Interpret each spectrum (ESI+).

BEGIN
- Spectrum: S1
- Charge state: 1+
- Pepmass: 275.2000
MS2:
275.2001 10000 = C18H27O2+ precursor
133.1007 2554 = C10H13+ (C8H14O2 lost)
91.0541 2190 = C7H7+ (C11H20O2 lost)
119.0853 1963 = C9H11+ (C9H16O2 lost)
105.0699 1693 = C8H9+ (C10H18O2 lost)
173.0602 1523
81.0698 1265 = C6H9+ (C12H18O2 lost)
246.0214 806
145.1013 796 = C11H13+ (C7H14O2 lost)
159.1167 757 = C12H15+ (C6H12O2 lost)
131.0858 716 = C10H11+ (C8H16O2 lost)
95.0853 696 = C7H11+ (C11H16O2 lost)
147.1165 646 = C11H15+ (C7H12O2 lost)
257.1900 601 = C18H25O+ (H2O lost)
104.0164 594
93.0699 579 = C7H9+ (C11H18O2 lost)
261.0468 472
67.0543 460 = C5H7+
END
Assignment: Ion formula C18H27O2+; adduct and structure open. Likely class: Fatty Acyls. Confidence 1.00. Observed at 4.8 min.

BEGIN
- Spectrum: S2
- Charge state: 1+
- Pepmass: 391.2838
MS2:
355.2631 10000 = C24H35O2+ (2 H2O lost)
159.1169 4546 = C12H15+
337.2520 2913 = C24H33O+ (3 H2O lost)
147.1167 2561 = C11H15+
373.2733 2310 = C24H37O3+ (H2O lost)
391.2845 2122 = C24H39O4+ precursor
133.1012 1853 = C10H13+
161.1324 1804 = C12H17+
145.1013 1694 = C11H13+
173.1326 1694 = C13H17+
105.0697 1665 = C8H9+
107.0853 1641 = C8H11+
81.0700 1534 = C6H9+
356.2665 1440
95.0854 1422 = C7H11+
135.1169 1344 = C10H15+
121.1010 1332 = C9H13+
199.1484 1306 = C15H19+ (C9H20O4 lost)
END
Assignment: Ion C24H39O4+, likely [M+H]+ of C24H38O4; structure open. Confidence 0.80. Observed at 4.7 min.
Structure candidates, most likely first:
- CC(CCC(=O)O)C1CCC2C3CC(=O)C4CC(O)CCC4(C)C3CCC12C as [M+H]+ (16%)
- 3beta,7beta-Dihydroxychol-5-en-24-oic Acid, CC(CCC(=O)O)C1CCC2C3C(O)C=C4CC(O)CCC4(C)C3CCC12C as [M+H]+ (6%)
- Muricholic acid, CC(CCC(=O)O)C1CCC2C3C(O)C(O)C4CC(O)CCC4(C)C3CCC12C as [M+H-H2O]+ (4%)
- 12alpha-hydroxy-3-oxo-5beta-cholan-24-oate, CC(CCC(=O)O)C1CCC2C3CCC4CC(=O)CCC4(C)C3CC(O)C12C as [M+H]+ (4%)
- something else (70%)

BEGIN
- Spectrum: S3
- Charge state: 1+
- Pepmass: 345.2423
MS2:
135.1167 10000 = C10H15+
107.0854 7124 = C8H11+
81.0700 7041 = C6H9+
253.1951 6782 = C19H25+ (C3H8O3 lost)
159.1171 6729 = C12H15+ (C10H18O3 lost)
95.0855 6650 = C7H11+
149.1325 6445 = C11H17+ (C11H16O3 lost)
327.2315 6294 = C22H31O2+ (H2O lost)
121.1011 4790 = C9H13+
109.1012 4429 = C8H13+
105.0699 4387 = C8H9+
133.1013 4277 = C10H13+
345.2419 4277 = C22H33O3+ precursor
147.1171 3953 = C11H15+ (C11H18O3 lost)
161.1326 3938 = C12H17+ (C10H16O3 lost)
93.0699 3547 = C7H9+
163.1482 3362 = C12H19+ (C10H14O3 lost)
67.0545 3342 = C5H7+
END
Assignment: Ion formula C22H33O3+; adduct and structure open. Confidence 1.00. Observed at 4.7 min.

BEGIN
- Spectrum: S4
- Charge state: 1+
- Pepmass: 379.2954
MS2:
361.2850 10000 = C22H37N2O2+ (H2O lost)
72.0810 5269 = C4H10N+
344.2581 5205 = C22H34NO2+ (H2O + NH3 lost)
379.2965 2059 = C22H39N2O3+ precursor
67.0545 1659 = C5H7+
175.0753 1588 = C11H11O2+
245.1897 1416 = C17H25O+ (C5H14N2O2 lost)
362.2876 1381
147.0801 1298 = C10H11O+
81.0699 1249 = C6H9+
163.0754 1201 = C10H11O2+
273.1837 1111
290.2109 992 = C18H28NO2+ (C4H11NO lost)
151.0750 958 = C9H11O2+
95.0855 856 = C7H11+
109.1012 845 = C8H13+
255.1751 835
345.2617 703
END
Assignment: Ion C22H39N2O3+, likely [M+H]+ of C22H38N2O3; structure open. Confidence 0.90. Observed at 4.6 min.

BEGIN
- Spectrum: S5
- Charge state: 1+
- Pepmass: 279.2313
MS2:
81.0700 10000 = C6H9+ (C12H22O2 lost)
95.0855 8525 = C7H11+ (C11H20O2 lost)
279.2330 8066 = C18H31O2+ precursor
67.0545 6392 = C5H7+
109.1013 3892 = C8H13+ (C10H18O2 lost)
123.1167 2396 = C9H15+ (C9H16O2 lost)
69.0702 2257 = C5H9+
113.0961 2001 = C7H13O+ (C11H18O lost)
149.1326 1842 = C11H17+ (C7H14O2 lost)
79.0542 1702 = C6H7+
135.1167 1605 = C10H15+ (C8H16O2 lost)
93.0698 1538 = C7H9+ (C11H22O2 lost)
85.1014 1534 = C6H13+ (C12H18O2 lost)
147.1170 1508 = C11H15+ (C7H16O2 lost)
131.0852 1409 = C10H11+ (C8H20O2 lost)
243.2113 1355 = C18H27+ (2 H2O lost)
107.0856 988 = C8H11+ (C10H20O2 lost)
105.0701 966 = C8H9+ (C10H22O2 lost)
END
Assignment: Ion formula C18H31O2+; adduct and structure open. Confidence 1.00. Observed at 4.6 min.

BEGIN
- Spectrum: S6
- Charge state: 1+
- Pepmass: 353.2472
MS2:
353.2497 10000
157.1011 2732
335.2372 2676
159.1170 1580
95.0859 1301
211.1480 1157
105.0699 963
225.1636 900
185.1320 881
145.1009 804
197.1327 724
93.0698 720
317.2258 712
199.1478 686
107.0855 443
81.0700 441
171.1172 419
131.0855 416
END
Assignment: Not annotated. Observed at 4.9 min.

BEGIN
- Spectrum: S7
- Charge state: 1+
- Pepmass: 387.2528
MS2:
369.2422 10000 = C24H33O3+ (H2O lost)
387.2542 2368 = C24H35O4+ precursor
351.2326 1544 = C24H31O2+ (2 H2O lost)
173.0957 1281 = C12H13O+
370.2441 1252
175.1120 605 = C12H15O+
119.0854 522 = C9H11+
239.1430 479 = C17H19O+ (C7H16O3 lost)
161.1325 433 = C12H17+
193.1213 387
81.0700 384
157.1009 375
213.1267 373
163.1112 358
99.8758 335
95.0851 333
275.0065 328
181.1221 320
END
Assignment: Ion formula C24H35O4+; adduct and structure open. Likely class: Steroids and steroid derivatives. Confidence 1.00. Observed at 4.8 min.

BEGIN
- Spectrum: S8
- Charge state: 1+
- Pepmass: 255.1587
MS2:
195.1378 10000 = C12H19O2+ (C2H4O2 lost)
109.1011 1803 = C8H13+ (C6H10O4 lost)
151.1481 1260 = C11H19+ (C3H4O4 lost)
139.0756 1150 = C8H11O2+ (C6H12O2 lost)
149.1326 1077 = C11H17+ (C3H6O4 lost)
57.0704 964 = C4H9+ (C10H14O4 lost)
167.1436 827 = C11H19O+ (C3H4O3 lost)
137.0961 737 = C9H13O+ (C5H10O3 lost)
255.1590 698 = C14H23O4+ precursor
196.1411 689
95.0856 635 = C7H11+ (C7H12O4 lost)
191.1424 484 = C13H19O+ (CH2O2 + H2O lost)
232.9280 461
END
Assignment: Ion C14H23O4+, likely [M+H]+ of C14H22O4; structure open. Confidence 0.91. Observed at 4.8 min.

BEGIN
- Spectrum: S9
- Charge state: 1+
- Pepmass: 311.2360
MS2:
311.2365 10000 = C22H31O+ precursor
293.2257 2913 = C22H29+ (H2O lost)
253.1951 2468 = C19H25+ (C3H6O lost)
283.2429 886 = C21H31+ (CO lost)
81.0700 838 = C6H9+
107.0857 538 = C8H11+
133.1012 507 = C10H13+ (C12H18O lost)
109.1011 484 = C8H13+
147.1170 462 = C11H15+ (C11H16O lost)
255.2100 452 = C19H27+ (C3H4O lost)
294.2289 442
95.0856 440 = C7H11+
143.0854 417 = C11H11+ (C11H20O lost)
171.1171 396 = C13H15+ (C9H16O lost)
159.1173 380 = C12H15+ (C10H16O lost)
161.1321 357 = C12H17+ (C10H14O lost)
157.1011 349 = C12H13+ (C10H18O lost)
145.1009 344 = C11H13+ (C11H18O lost)
END
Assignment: Best ion formula, uncertain: C22H31O+. Confidence 0.50. Observed at 4.6 min.
Structure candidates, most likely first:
- CC(C=O)C1CCC2C3=CC=C4CC(O)CCC4(C)C3CCC21C as [M+H-H2O]+ (29%)
- CC(C=O)C1CCC2C3C(O)C=C4CC(O)CCC4(C)C3CCC12C as [M+H-2H2O]+ (6%)
- CC(C(=O)O)C1CCC2C3CCC4=CCC=CC4(C)C3CCC12C as [M+H-H2O]+ (6%)
- something else (59%)

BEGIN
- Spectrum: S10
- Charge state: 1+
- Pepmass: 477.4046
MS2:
477.4051 10000 = C29H53N2O3+ precursor
86.0965 6479 = C5H12N+
459.3947 5479 = C29H51N2O2+ (H2O lost)
441.3826 3184 = C29H49N2O+ (2 H2O lost)
103.1229 1555 = C5H15N2+
84.0809 665 = C5H10N+
258.2329 377
251.1797 373 = C19H23+
410.4277 369
150.8992 361
149.1320 351 = C11H17+
410.4833 349
119.0856 345 = C9H11+
227.2625 337
51.0072 301 = H3O3+
END
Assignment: Ion C29H53N2O3+, likely [M+H]+ of C29H52N2O3; structure open. Confidence 0.91. Observed at 4.6 min.
Structure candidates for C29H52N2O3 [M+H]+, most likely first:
- CC(CCC(=O)NCCCCCN)C1CCC2C3CC(O)C4CC(O)CCC4(C)C3CCC12C (in silico) (10%)
- CC(CCC(=O)NCCCN(C)C)C1CCC2C3CCC4CC(O)CCC4(C)C3CC(O)C12C (5%)
- something else (85%)

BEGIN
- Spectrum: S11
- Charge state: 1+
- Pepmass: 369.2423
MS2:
369.2433 10000 = C24H33O3+ precursor
175.1120 1713 = C12H15O+ (C12H18O2 lost)
173.0960 1479 = C12H13O+ (C12H20O2 lost)
81.0701 776 = C6H9+
351.2304 756 = C24H31O2+ (H2O lost)
121.1012 607 = C9H13+
333.2218 599 = C24H29O+ (2 H2O lost)
121.0651 531 = C8H9O+
107.0853 444 = C8H11+
315.1956 428 = C20H27O3+ (C4H6 lost)
131.0849 426 = C10H11+
147.1165 410 = C11H15+
185.1327 373 = C14H17+ (C10H16O3 lost)
251.1814 366
62.0644 365
227.1463 364
119.0856 352 = C9H11+
93.0701 347 = C7H9+
END
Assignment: Ion formula C24H33O3+; adduct and structure open. Likely class: Steroids and steroid derivatives. Confidence 0.93. Observed at 4.8 min.

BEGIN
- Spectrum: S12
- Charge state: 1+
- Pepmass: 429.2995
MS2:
411.2886 10000 = C27H39O3+ (H2O lost)
147.1167 7292 = C11H15+
123.1167 4728 = C9H15+
95.0854 2951 = C7H11+
109.1012 2875 = C8H13+
159.1167 2456 = C12H15+
107.0855 2324 = C8H11+
165.1268 1818 = C11H17O+
105.0700 1757 = C8H9+
119.0856 1651 = C9H11+
81.0703 1639 = C6H9+
113.0962 1625 = C7H13O+
69.0702 1484 = C5H9+
253.1933 1479
143.0857 1359 = C11H11+
211.1476 1349 = C16H19+
145.1011 1317 = C11H13+
215.1413 1204
END
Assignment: Ion formula C27H41O4+; adduct and structure open. Confidence 0.98. Observed at 4.7 min.

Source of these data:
Species: Rattus norvegicus
Acquired on: Q Exactive
Preparation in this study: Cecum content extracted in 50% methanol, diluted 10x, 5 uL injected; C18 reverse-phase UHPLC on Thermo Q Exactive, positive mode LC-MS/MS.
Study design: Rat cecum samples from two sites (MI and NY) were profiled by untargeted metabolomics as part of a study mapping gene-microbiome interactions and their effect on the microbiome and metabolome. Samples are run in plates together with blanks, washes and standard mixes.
Setting: site NY
Extract: 50% MeOH
Method: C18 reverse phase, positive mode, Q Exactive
Material: cecum
Study: CMI - SEED - Cecum Metabolomics
